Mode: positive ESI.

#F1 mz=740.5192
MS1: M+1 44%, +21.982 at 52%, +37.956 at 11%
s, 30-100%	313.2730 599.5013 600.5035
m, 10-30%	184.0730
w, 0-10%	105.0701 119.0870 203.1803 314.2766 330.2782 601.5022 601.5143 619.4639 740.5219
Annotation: Composition C41H75NO8P+; not identified further. Class: Glycerophospholipids. tR 863 s. Collision energy 15.
Peak formulas, by exact mass: 184.0730 C5H15NO4P+; 313.2730 C19H37O3+; 330.2782 C22H36NO+; 599.5013 C39H67O4+; 740.5219 C41H75NO8P+ precursor

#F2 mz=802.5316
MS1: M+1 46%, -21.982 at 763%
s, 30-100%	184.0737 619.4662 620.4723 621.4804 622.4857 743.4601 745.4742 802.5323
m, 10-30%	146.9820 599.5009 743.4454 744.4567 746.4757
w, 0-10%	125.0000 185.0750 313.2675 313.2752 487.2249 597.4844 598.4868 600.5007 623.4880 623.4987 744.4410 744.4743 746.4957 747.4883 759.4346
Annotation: Composition C44H78NNaO8P+; not identified further. Class: Glycerophospholipids. tR 773 s. Collision energy 15.
Peak formulas, by exact mass: 146.9820 C2H5NaO4P+; 487.2249 C25H37NaO6P+; 743.4601 C41H69NaO8P+; 744.4567 C40H68NNaO8P+; 745.4742 C41H71NaO8P+; 802.5323 C44H78NNaO8P+ precursor

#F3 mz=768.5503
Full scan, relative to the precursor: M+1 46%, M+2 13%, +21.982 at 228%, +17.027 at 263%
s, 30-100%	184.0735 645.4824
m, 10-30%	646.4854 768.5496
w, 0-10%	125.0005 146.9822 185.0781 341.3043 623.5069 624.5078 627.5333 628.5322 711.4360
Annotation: Composition C43H79NO8P+; not identified further. Class: Glycerophospholipids. tR 806 s. Collision energy 15.
Peak formulas, by exact mass: 125.0005 C2H6O4P+; 184.0735 C5H15NO4P+; 627.5333 C41H71O4+; 645.4824 C36H70O7P+; 768.5496 C43H79NO8P+ precursor

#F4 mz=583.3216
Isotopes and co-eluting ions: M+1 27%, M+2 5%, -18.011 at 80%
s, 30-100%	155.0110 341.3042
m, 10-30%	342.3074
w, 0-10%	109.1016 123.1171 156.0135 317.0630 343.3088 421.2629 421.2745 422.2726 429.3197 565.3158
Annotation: [M+H-H2O]+ of LPI 18:0, C27H53O12P. tR 766 s. Collision energy 15.
Peak formulas, by exact mass: 155.0110 C3H8O5P+; 341.3042 C21H41O3+; 429.3197 C24H45O6+

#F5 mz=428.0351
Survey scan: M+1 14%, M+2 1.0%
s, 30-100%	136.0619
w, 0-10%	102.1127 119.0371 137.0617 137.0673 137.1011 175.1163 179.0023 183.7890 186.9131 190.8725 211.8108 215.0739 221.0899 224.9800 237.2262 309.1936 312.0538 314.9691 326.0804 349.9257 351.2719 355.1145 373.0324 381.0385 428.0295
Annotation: Composition C10H16N5O10P2+; not identified further. tR 43 s. Collision energy 15.
Possible structures for C10H15N5O10P2 [M+H]+ (probability): 0.07 adenosine-2'-5'-diphosphate, Nc1ncnc2c1ncn2C1OC(COP(=O)(O)O)C(O)C1OP(=O)(O)O; 0.04 Adenosine 3',5'-diphosphate, Nc1ncnc2c1ncn2C1OC(COP(=O)(O)O)C(OP(=O)(O)O)C1O; 0.03 Adenosine 5'-diphosphate, Nc1ncnc2c1ncn2C1OC(COP(=O)(O)OP(=O)(O)O)C(O)C1O; 0.86 something else
Peak formulas, by exact mass: 136.0619 C5H6N5+

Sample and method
Acquired on: Waters SYNAPT G2-S
